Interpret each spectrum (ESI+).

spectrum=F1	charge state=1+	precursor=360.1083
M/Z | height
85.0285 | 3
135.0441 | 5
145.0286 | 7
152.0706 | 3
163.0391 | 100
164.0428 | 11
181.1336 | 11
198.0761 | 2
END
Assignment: The ion is C18H18NO7+. Likely class: Carboxylic acids and derivatives. Confidence 1.00. Retention 2.3 min.
Fragment ions: 135.0441: C8H7O2+; 145.0286: C9H5O2+; 163.0391: C9H7O3+

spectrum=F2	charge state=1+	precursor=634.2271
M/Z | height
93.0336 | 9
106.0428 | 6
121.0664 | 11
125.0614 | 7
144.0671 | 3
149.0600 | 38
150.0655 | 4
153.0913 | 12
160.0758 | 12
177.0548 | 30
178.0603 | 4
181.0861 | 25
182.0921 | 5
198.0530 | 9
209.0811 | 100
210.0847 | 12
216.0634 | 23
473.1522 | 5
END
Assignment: No confident match or formula. Retention 2.3 min.

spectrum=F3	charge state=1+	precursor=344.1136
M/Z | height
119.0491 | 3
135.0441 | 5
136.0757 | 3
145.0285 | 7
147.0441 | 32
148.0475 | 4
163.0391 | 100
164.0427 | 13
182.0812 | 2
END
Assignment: The ion is C18H18NO6+. Confidence 1.00. Retention 2.3 min.
Fragment ions: 135.0441: C8H7O2+; 145.0285: C9H5O2+; 147.0441: C9H7O2+; 163.0391: C9H7O3+

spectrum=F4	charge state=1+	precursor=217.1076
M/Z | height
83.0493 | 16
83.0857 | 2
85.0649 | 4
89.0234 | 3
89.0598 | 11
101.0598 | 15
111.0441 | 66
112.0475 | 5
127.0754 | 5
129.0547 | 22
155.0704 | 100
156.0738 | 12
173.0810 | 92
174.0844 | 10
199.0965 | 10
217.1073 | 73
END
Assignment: The ion is C10H17O5+. Confidence 0.99. Retention 2.3 min.
Fragment ions: 83.0493: C5H7O+; 89.0598: C4H9O2+; 101.0598: C5H9O2+; 111.0441: C6H7O2+; 127.0754: C7H11O2+ (C3H6O3 lost); 129.0547: C6H9O3+ (C4H8O2 lost); 155.0704: C8H11O3+ (C2H6O2 lost); 173.0810: C8H13O4+ (C2H4O lost); 199.0965: C10H15O4+ (H2O lost); 217.1073: C10H17O5+ (precursor)

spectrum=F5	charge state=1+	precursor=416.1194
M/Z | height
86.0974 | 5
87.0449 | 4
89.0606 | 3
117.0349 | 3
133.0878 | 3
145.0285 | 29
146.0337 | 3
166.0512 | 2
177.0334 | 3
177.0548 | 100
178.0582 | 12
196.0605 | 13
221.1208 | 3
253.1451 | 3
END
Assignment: The ion is C17H22NO11+. Confidence 0.96. Retention 2.3 min.
Fragment ions: 145.0285: C9H5O2+; 177.0548: C10H9O3+; 196.0605: C9H10NO4+

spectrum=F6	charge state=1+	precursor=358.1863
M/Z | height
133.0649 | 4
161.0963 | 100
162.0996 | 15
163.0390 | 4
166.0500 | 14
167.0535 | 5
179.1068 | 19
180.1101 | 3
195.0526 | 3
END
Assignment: Ion C17H28NO7+, likely [M+NH4]+ of C17H24O7; structure open. Confidence 0.94. Retention 2.3 min.
Fragment ions: 161.0963: C11H13O+; 166.0500: C8H8NO3+; 179.1068: C11H15O2+

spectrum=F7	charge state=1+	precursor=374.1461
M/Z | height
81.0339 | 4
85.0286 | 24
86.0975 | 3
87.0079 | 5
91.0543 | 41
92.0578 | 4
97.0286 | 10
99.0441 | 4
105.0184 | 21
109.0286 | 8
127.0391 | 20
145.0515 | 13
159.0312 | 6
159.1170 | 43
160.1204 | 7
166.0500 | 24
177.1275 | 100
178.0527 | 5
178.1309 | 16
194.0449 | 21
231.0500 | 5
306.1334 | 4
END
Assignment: The ion is C16H24NO9+. Confidence 1.00. Retention 2.4 min.
Fragment ions: 85.0286: C4H5O2+; 87.0079: C3H3O3+; 91.0543: C7H7+; 97.0286: C5H5O2+; 105.0184: C3H5O4+; 109.0286: C6H5O2+; 127.0391: C6H7O3+; 159.1170: C12H15+; 166.0500: C8H8NO3+; 177.1275: C12H17O+; 194.0449: C9H8NO4+; 231.0500: C9H11O7+

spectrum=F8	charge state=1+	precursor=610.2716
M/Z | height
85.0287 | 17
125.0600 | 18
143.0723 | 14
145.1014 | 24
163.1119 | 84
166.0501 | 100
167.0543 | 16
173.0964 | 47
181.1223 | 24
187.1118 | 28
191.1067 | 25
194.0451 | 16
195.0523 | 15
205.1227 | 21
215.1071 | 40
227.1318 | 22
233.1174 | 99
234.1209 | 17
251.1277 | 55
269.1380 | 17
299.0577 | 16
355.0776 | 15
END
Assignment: The ion is C26H44NO15+. Confidence 1.00. Retention 2.4 min.
Fragment ions: 85.0287: C4H5O2+; 125.0600: C7H9O2+; 145.1014: C11H13+; 163.1119: C11H15O+; 166.0501: C8H8NO3+; 173.0964: C12H13O+; 181.1223: C11H17O2+; 187.1118: C13H15O+; 191.1067: C12H15O2+; 194.0451: C9H8NO4+; 195.0523: C9H9NO4+•; 205.1227: C13H17O2+; 215.1071: C14H15O2+; 227.1318: C15H17NO+•; 233.1174: C14H17O3+; 251.1277: C14H19O4+; 269.1380: C14H21O5+

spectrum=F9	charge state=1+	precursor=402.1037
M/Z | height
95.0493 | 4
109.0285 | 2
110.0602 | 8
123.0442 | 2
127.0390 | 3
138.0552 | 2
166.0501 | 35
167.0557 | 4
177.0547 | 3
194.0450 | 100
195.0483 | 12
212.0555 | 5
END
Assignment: Ion C16H20NO11+, likely [M+H]+ of C16H19NO11; structure open. Confidence 0.99. Retention 2.5 min.
Fragment ions: 110.0602: C6H8NO+; 166.0501: C8H8NO3+; 194.0450: C9H8NO4+; 212.0555: C9H10NO5+

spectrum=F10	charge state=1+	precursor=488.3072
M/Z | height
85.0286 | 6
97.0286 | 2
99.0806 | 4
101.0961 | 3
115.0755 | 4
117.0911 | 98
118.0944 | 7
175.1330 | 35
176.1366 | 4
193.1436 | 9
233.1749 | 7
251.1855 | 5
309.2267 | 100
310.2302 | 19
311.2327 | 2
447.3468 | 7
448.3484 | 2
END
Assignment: Ion C21H46NO11+, likely [M+NH4]+ of C21H42O11; structure open. Confidence 0.99. Retention 2.5 min.
Fragment ions: 85.0286: C4H5O2+; 115.0755: C6H11O2+; 117.0911: C6H13O2+; 175.1330: C9H19O3+; 193.1436: C9H21O4+; 233.1749: C12H25O4+; 251.1855: C12H27O5+; 309.2267: C15H33O6+
Possible structures for C21H42O11 [M+NH4]+ (probability): CC(O)COC(C)COC(C)COC(C)COC(C)COC1OC(CO)C(O)C(O)C1O (in silico) (7%); CC(CO)OCC(C)OCC(C)OCC(C)OCC(C)OC1OC(CO)C(O)C(O)C1O (in silico) (6%); none of these (87%)

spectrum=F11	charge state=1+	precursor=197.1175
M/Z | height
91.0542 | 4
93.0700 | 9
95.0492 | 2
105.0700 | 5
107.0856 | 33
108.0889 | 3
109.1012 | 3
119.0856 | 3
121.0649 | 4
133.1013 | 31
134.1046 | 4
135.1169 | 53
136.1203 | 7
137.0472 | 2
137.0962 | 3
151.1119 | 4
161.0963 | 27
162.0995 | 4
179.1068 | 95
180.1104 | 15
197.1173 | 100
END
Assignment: Putatively Loliolide (C11H16O3, [M+H]+): CC1(C)CC(O)CC2(C)OC(=O)C=C12. Class: Benzofurans. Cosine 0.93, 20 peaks. Retention 2.5 min.
Fragment ions: 91.0542: C7H7+; 93.0700: C7H9+; 95.0492: C6H7O+; 105.0700: C8H9+ (C3H8O3 lost); 107.0856: C8H11+ (C3H6O3 lost); 109.1012: C8H13+ (C3H4O3 lost); 119.0856: C9H11+ (C2H6O3 lost); 121.0649: C8H9O+ (C3H8O2 lost); 133.1013: C10H13+ (CH2O2 + H2O lost); 135.1169: C10H15+ (CH2O3 lost); 137.0962: C9H13O+ (C2H4O2 lost); 151.1119: C10H15O+ (CH2O2 lost); 161.0963: C11H13O+ (2 H2O lost); 179.1068: C11H15O2+ (H2O lost); 197.1173: C11H17O3+ (precursor)

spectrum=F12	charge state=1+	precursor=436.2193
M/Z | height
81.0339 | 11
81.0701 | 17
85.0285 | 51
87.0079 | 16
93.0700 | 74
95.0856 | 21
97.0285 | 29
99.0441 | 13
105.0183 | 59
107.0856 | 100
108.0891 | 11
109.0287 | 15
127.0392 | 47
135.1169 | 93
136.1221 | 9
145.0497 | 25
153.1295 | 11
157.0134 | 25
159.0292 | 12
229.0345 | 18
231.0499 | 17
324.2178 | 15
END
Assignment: Ion C19H34NO10+, likely [M+NH4]+ of C19H30O10; structure open. Confidence 0.98. Retention 2.5 min.
Fragment ions: 81.0339: C5H5O+; 81.0701: C6H9+; 85.0285: C4H5O2+; 87.0079: C3H3O3+; 93.0700: C7H9+; 95.0856: C7H11+; 97.0285: C5H5O2+; 99.0441: C5H7O2+; 105.0183: C3H5O4+; 107.0856: C8H11+; 109.0287: C6H5O2+; 127.0392: C6H7O3+; 135.1169: C10H15+; 145.0497: C6H9O4+; 157.0134: C6H5O5+; 159.0292: C6H7O5+; 229.0345: C9H9O7+; 231.0499: C9H11O7+; 324.2178: C18H30NO4+
Possible structures for C19H30O10 [M+NH4]+ (probability): CC(C)C1=CC(OC2OC(COC(=O)CC(=O)O)C(O)C(O)C2O)C(C)(O)CC1 (11%); CC(C)C1=C(OC2OC(COC(=O)CC(=O)O)C(O)C(O)C2O)CC(C)(O)CC1 (4%); none of these (85%)

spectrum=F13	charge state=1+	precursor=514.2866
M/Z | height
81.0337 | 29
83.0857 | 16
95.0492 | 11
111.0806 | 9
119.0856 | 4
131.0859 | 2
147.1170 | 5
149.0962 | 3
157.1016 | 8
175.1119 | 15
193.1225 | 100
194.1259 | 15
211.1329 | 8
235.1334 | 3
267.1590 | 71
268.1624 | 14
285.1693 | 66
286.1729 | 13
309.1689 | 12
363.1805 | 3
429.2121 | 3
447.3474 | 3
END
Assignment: Ion C22H44NO12+, likely [M+NH4]+ of C22H40O12; structure open. Confidence 0.94. Retention 2.5 min.
Fragment ions: 81.0337: C5H5O+; 83.0857: C6H11+; 95.0492: C6H7O+; 111.0806: C7H11O+; 147.1170: C11H15+; 157.1016: C12H13+; 175.1119: C12H15O+; 193.1225: C12H17O2+; 211.1329: C12H19O3+; 267.1590: C15H23O4+

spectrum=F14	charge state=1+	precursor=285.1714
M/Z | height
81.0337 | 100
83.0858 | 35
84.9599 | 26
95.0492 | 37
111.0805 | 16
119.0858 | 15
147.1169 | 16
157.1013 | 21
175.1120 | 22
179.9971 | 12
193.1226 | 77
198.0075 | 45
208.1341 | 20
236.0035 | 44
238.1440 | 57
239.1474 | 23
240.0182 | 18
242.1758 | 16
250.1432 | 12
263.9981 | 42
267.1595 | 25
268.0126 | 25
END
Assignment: Ion C15H25O5+, likely [M+H]+ of C15H24O5; structure open. Confidence 0.98. Retention 2.6 min.
Fragment ions: 81.0337: C5H5O+; 83.0858: C6H11+; 95.0492: C6H7O+; 111.0805: C7H11O+; 119.0858: C9H11+; 147.1169: C11H15+; 157.1013: C12H13+; 175.1120: C12H15O+; 193.1226: C12H17O2+ (C3H8O3 lost); 267.1595: C15H23O4+ (H2O lost)
Possible structures for C15H24O5 [M+H]+ (probability): O=C(CCCCCCCc1ccco1)OCC(O)CO (in silico) (11%); none of these (89%)

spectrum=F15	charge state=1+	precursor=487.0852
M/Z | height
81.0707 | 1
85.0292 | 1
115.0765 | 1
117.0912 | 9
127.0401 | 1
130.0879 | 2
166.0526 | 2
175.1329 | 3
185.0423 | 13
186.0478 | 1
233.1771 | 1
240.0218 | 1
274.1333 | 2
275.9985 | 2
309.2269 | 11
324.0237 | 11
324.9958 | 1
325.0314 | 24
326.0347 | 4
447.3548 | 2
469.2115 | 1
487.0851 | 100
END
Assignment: [M+Na]+ of C21H20O12: Hyperoside, O=c1c(OC2OC(CO)C(O)C(O)C2O)c(-c2ccc(O)c(O)c2)oc2cc(O)cc(O)c12, or an isomer much like it. Likely class: Flavonoids. Confidence 0.98. Retention 2.6 min.
Fragment ions: 85.0292: C4H5O2+; 117.0912: C6H13O2+; 185.0423: C6H10NaO5+; 324.0237: C15H9NaO7+•; 325.0314: C15H10NaO7+; 487.0851: C21H20NaO12+ (precursor)

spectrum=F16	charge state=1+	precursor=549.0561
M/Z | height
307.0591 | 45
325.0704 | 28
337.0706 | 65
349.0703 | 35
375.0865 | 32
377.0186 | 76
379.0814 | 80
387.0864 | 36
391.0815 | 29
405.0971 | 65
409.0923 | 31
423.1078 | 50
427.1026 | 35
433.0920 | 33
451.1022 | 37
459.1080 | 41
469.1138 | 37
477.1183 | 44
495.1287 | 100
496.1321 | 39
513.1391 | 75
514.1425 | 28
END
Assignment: No confident match or formula. Retention 2.6 min.

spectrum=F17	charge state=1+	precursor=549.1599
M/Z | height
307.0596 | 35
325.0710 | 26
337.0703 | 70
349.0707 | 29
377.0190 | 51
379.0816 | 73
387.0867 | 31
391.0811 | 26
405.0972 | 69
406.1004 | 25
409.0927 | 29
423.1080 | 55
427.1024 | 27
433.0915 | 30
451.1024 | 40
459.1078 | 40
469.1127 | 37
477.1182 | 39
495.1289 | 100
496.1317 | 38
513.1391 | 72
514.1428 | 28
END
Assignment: Ion C26H29O13+, likely [M+H]+ of C26H28O13; structure open. Likely class: Flavonoids. Confidence 0.98. Retention 2.6 min.
Fragment ions: 307.0596: C18H11O5+; 325.0710: C18H13O6+; 337.0703: C19H13O6+; 387.0867: C23H15O6+; 405.0972: C23H17O7+; 423.1080: C23H19O8+; 427.1024: C22H19O9+; 433.0915: C24H17O8+; 451.1024: C24H19O9+ (C2H10O4 lost); 459.1078: C26H19O8+ (H10O5 lost); 469.1127: C24H21O10+ (C2H8O3 lost); 477.1182: C26H21O9+ (H8O4 lost); 495.1289: C26H23O10+ (3 H2O lost); 513.1391: C26H25O11+ (2 H2O lost)
Possible structures for C26H28O13 [M+H]+ (probability): CC1OC(c2c(O)c(C3OCC(O)C(O)C3O)c3oc(-c4ccc(O)cc4)cc(=O)c3c2O)C(O)C(O)C1O (in silico) (8%); CC1OC(c2c(O)c(C3OCC(O)C(O)C3O)c(O)c3c(=O)cc(-c4ccc(O)cc4)oc23)C(O)C(O)C1O (in silico) (4%); none of these (88%)

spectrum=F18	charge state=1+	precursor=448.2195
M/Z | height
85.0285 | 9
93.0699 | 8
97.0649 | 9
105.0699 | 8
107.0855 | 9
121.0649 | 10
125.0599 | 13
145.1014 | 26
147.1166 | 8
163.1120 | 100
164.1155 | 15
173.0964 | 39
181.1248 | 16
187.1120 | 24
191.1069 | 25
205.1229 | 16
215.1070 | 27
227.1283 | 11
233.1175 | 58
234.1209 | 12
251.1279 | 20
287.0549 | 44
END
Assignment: Ion C20H34NO10+, likely [M+NH4]+ of C20H30O10; structure open. Confidence 0.96. Retention 2.6 min.
Fragment ions: 85.0285: C4H5O2+; 93.0699: C7H9+; 97.0649: C6H9O+; 105.0699: C8H9+; 107.0855: C8H11+; 121.0649: C8H9O+; 125.0599: C7H9O2+; 145.1014: C11H13+; 147.1166: C11H15+; 163.1120: C11H15O+; 173.0964: C12H13O+; 187.1120: C13H15O+; 191.1069: C12H15O2+; 205.1229: C13H17O2+; 215.1070: C14H15O2+; 227.1283: C12H19O4+; 233.1175: C14H17O3+; 251.1279: C14H19O4+
Possible structures for C20H30O10 [M+NH4]+ (probability): CC(C=CC(=O)O)=CC=CCC(OC1OC(CO)C(O)C(O)C1O)C(C)CC(=O)O (41%); none of these (59%)

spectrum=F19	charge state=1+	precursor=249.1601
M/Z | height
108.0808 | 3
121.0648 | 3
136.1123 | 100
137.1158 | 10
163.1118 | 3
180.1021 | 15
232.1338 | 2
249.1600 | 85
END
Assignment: Ion formula probably C14H21N2O2+. Another ion of the same compound would help confirm this. Confidence 0.74. Retention 2.6 min.
Fragment ions: 136.1123: C9H14N+; 180.1021: C10H14NO2+ (C4H7N lost); 249.1600: C14H21N2O2+ (precursor)

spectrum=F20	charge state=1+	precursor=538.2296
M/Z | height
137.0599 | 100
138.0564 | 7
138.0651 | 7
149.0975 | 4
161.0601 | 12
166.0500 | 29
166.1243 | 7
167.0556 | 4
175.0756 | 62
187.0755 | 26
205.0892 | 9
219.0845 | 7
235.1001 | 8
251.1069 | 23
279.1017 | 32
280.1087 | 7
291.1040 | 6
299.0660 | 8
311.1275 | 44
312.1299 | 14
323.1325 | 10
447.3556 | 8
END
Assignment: The ion is C26H36NO11+. Likely class: 2-arylbenzofuran flavonoids. Confidence 1.00. Retention 2.6 min.
Fragment ions: 137.0599: C8H9O2+; 161.0601: C10H9O2+; 166.0500: C8H8NO3+; 175.0756: C11H11O2+; 187.0755: C12H11O2+; 251.1069: C17H15O2+; 279.1017: C18H15O3+; 311.1275: C19H19O4+; 323.1325: C13H23O9+

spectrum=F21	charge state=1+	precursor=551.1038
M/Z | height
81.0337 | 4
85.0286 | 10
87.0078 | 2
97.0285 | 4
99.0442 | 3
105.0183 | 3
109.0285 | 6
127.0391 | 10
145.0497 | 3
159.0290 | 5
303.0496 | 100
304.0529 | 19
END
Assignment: Ion C24H23O15+, likely [M+H]+ of C24H22O15; structure open. Likely class: Flavonoids. Confidence 0.97. Retention 2.7 min.
Fragment ions: 85.0286: C4H5O2+; 109.0285: C6H5O2+; 127.0391: C6H7O3+; 159.0290: C6H7O5+; 303.0496: C15H11O7+

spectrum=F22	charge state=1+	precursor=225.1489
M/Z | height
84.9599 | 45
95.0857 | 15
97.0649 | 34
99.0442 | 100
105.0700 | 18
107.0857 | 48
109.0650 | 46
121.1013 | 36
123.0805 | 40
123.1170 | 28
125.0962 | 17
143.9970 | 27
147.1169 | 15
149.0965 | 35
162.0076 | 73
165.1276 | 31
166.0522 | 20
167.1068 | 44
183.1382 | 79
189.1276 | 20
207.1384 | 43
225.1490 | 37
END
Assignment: Ion C13H21O3+, likely [M+H]+ of C13H20O3; structure open. Confidence 0.93. Retention 2.7 min.
Fragment ions: 95.0857: C7H11+; 97.0649: C6H9O+; 99.0442: C5H7O2+; 105.0700: C8H9+; 107.0857: C8H11+; 109.0650: C7H9O+; 123.0805: C8H11O+; 123.1170: C9H15+; 125.0962: C8H13O+; 147.1169: C11H15+ (C2H6O3 lost); 149.0965: C10H13O+ (C3H8O2 lost); 165.1276: C11H17O+ (C2H4O2 lost); 167.1068: C10H15O2+ (C3H6O lost); 183.1382: C11H19O2+ (C2H2O lost); 189.1276: C13H17O+ (2 H2O lost); 207.1384: C13H19O2+ (H2O lost); 225.1490: C13H21O3+ (precursor)

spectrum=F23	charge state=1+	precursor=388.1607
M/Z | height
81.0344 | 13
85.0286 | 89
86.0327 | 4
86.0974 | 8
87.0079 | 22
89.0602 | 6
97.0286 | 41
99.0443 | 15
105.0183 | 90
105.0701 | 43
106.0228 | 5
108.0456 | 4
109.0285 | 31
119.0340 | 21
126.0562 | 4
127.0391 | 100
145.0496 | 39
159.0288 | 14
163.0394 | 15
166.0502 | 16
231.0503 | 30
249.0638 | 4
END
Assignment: Ion C17H26NO9+, likely [M+NH4]+ of C17H22O9; structure open. Likely class: Organooxygen compounds. Confidence 0.97. Retention 2.7 min.
Fragment ions: 81.0344: C5H5O+; 85.0286: C4H5O2+; 87.0079: C3H3O3+; 89.0602: C4H9O2+; 97.0286: C5H5O2+; 99.0443: C5H7O2+; 105.0183: C3H5O4+; 105.0701: C8H9+; 109.0285: C6H5O2+; 119.0340: C4H7O4+; 127.0391: C6H7O3+; 145.0496: C6H9O4+; 159.0288: C6H7O5+; 163.0394: C9H7O3+; 166.0502: C8H8NO3+; 231.0503: C9H11O7+
Possible structures for C17H22O9 [M+NH4]+ (probability): O=C(O)CC(=O)OCC1OC(OCCc2ccccc2)C(O)C(O)C1O (in silico) (15%); none of these (85%)

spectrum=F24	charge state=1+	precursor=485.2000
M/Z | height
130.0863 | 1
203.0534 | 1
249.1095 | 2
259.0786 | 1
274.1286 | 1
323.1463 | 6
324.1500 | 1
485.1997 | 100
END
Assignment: Ion C21H34NaO11+, likely [M+Na]+ of C21H34O11; structure open. Confidence 0.98. Retention 2.7 min.
Fragment ions: 203.0534: C6H12NaO6+; 249.1095: C12H18NaO4+; 259.0786: C9H16NaO7+; 323.1463: C15H24NaO6+; 485.1997: C21H34NaO11+ (precursor)

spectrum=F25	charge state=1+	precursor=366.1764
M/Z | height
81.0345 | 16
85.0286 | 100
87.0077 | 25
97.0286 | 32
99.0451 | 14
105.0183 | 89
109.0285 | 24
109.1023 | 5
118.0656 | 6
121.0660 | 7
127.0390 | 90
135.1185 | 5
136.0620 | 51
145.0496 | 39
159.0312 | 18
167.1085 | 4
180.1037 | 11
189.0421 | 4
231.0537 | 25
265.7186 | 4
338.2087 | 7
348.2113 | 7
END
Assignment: Ion C15H28NO9+, likely [M+NH4]+ of C15H24O9; structure open. Likely class: Fatty Acyls. Confidence 0.96. Retention 2.7 min.
Fragment ions: 81.0345: C5H5O+; 85.0286: C4H5O2+; 87.0077: C3H3O3+; 97.0286: C5H5O2+; 99.0451: C5H7O2+; 105.0183: C3H5O4+; 109.0285: C6H5O2+; 127.0390: C6H7O3+; 145.0496: C6H9O4+; 159.0312: C9H5NO2+•
Possible structures for C15H24O9 [M+NH4]+ (probability): CCC=CCCOC1OC(COC(=O)CC(=O)O)C(O)C(O)C1O (38%); none of these (62%)

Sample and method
Sample origin: Zea mays
Acquired on: Q-Exactive
Preparation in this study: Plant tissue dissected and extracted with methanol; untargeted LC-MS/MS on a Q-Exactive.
Treatment: untreated control
Material: corn plant tissue
Extract: methanol
Dataset: Corn-Bacillus Interaction V
